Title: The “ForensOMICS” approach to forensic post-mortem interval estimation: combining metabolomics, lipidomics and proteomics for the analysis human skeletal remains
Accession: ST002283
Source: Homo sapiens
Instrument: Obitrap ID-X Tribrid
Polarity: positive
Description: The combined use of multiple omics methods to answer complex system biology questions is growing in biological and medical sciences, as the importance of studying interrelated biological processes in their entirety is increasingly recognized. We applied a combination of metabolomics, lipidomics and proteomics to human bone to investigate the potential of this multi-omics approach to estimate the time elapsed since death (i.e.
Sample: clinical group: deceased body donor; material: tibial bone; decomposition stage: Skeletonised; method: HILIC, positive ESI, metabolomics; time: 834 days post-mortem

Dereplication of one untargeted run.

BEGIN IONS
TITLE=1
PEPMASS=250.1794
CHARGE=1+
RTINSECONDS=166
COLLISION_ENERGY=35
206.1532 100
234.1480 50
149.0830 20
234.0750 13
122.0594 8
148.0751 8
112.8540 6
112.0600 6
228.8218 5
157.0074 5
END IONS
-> Composition C15H24NO2+; not identified further. Confidence 0.96.
Peak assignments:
122.0594: C7H8NO+
148.0751: C9H10NO+
149.0830: C9H11NO+•
206.1532: C13H20NO+ (loss of C2H4O)
234.1480: C14H20NO2+ (loss of CH4)

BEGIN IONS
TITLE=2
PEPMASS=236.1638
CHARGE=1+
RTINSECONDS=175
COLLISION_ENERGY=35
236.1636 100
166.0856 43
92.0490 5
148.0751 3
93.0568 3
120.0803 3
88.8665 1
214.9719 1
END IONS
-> Ion C14H22NO2+, likely [M+H]+ of C14H21NO2; structure open. Confidence 0.85.
Peak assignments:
92.0490: C6H6N+
120.0803: C8H10N+
148.0751: C9H10NO+ (loss of C5H12O)
166.0856: C9H12NO2+ (loss of C5H10)
236.1636: C14H22NO2+ precursor

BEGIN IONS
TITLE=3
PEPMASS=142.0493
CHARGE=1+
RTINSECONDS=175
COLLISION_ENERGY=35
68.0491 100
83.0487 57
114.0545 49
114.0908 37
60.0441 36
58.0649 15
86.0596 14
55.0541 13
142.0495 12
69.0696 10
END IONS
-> Best ion formula, uncertain: C6H8NO3+. May be an in-source fragment. Confidence 0.82.
Peak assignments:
55.0541: C4H7+ (loss of C2HNO3)
58.0649: C3H8N+ (loss of C3O3)
60.0441: C2H6NO+ (loss of C4H2O2)
68.0491: C4H6N+ (loss of C2H2O3)
83.0487: C5H7O+ (loss of CHNO2)
86.0596: C4H8NO+ (loss of C2O2)
114.0545: C5H8NO2+ (loss of CO)
142.0495: C6H8NO3+ precursor
